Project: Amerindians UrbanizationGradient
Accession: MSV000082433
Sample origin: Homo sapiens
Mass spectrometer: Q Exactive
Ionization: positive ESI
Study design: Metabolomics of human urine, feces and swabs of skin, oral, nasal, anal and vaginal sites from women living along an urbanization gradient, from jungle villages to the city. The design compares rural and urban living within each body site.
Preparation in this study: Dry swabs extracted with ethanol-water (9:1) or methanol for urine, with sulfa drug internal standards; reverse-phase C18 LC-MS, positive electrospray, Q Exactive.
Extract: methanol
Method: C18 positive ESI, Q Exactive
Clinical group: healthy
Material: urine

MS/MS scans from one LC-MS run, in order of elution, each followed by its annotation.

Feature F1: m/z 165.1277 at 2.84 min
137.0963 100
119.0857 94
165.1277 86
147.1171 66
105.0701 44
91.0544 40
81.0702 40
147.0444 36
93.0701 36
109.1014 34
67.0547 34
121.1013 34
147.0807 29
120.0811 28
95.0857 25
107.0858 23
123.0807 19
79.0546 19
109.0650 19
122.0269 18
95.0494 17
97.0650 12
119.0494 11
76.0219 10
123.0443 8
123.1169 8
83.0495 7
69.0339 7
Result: Main product ions: 137.0963 C9H13O+, 119.0857 C9H11+. Formula only (level 4): ion C11H17O+; adduct uncertain.

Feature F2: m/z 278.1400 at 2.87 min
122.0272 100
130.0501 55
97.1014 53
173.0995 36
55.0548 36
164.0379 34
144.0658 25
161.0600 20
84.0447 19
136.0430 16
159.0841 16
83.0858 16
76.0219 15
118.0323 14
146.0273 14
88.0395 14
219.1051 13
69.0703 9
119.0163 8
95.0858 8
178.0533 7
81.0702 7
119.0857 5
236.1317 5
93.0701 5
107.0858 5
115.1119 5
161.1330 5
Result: Fragment formulas: 130.0501 C5H8NO3+, 122.0272 C3H8NO2S+, 97.1014 C7H13+. Ion C12H24NO4S+, likely [M+H]+ of C12H23NO4S; structure open. Estimated probability 0.95.

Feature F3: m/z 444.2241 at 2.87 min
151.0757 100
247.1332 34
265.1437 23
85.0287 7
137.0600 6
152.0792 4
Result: Fragment formulas: 247.1332 C15H19O3+, 151.0757 C9H11O2+. Ion C21H34NO9+, likely [M+NH4]+ of C21H30O9; structure open. Estimated probability 0.99.
Candidates for C21H30O9 [M+NH4]+, with the chance of each: gamma-CEHC Glc, Cc1c(OC2OC(CO)C(O)C(O)C2O)cc2c(c1C)OC(C)(CCC(=O)O)CC2 0.37; not listed 0.63

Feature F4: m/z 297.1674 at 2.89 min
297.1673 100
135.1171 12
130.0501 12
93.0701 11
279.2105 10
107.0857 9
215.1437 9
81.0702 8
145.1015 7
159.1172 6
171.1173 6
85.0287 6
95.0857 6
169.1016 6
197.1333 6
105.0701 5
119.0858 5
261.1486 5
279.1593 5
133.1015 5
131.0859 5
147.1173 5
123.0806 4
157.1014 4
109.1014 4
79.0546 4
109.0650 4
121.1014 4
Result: Ion C14H26NaO5+, likely [M+Na]+ of C14H26O5; structure open. This ion alone may not settle the call. Estimated probability 0.92.

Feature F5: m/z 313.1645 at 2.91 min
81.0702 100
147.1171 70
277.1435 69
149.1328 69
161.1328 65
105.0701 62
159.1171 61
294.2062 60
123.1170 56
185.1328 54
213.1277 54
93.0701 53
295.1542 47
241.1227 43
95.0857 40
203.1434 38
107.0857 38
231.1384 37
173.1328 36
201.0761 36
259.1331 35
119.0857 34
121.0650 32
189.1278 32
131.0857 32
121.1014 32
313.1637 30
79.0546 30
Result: Main product ions: 277.1435 C16H21O4+, 161.1328 C12H17+, 149.1328 C11H17+, 147.1171 C11H15+, 105.0701 C8H9+, 81.0702 C6H9+. Ion C16H25O6+, likely [M+H]+ of C16H24O6; structure open. Estimated probability 0.77.

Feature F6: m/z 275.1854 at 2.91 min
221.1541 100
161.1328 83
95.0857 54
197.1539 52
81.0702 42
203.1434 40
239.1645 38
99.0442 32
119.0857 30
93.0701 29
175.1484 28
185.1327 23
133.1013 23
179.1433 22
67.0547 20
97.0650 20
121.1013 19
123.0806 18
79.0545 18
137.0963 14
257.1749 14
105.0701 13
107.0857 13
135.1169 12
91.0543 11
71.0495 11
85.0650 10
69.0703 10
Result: Peaks explained: 221.1541 C14H21O2+, 161.1328 C12H17+. Ion C14H27O5+, likely [M+H]+ of C14H26O5; structure open. Estimated probability 0.98.

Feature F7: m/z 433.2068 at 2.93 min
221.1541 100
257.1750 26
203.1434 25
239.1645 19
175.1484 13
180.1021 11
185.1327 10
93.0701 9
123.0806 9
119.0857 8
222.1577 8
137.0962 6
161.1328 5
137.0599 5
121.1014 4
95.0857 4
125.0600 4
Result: Fragment formulas: 257.1750 C14H25O4+, 221.1541 C14H21O2+, 203.1434 C14H19O+. Ion C20H33O10+, likely [M+H]+ of C20H32O10; structure open. Estimated probability 0.92.

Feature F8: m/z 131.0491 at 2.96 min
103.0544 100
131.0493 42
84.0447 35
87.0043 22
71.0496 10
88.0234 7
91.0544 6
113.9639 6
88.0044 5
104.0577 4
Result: Composition C9H7O+; not identified further. Estimated probability 0.97.
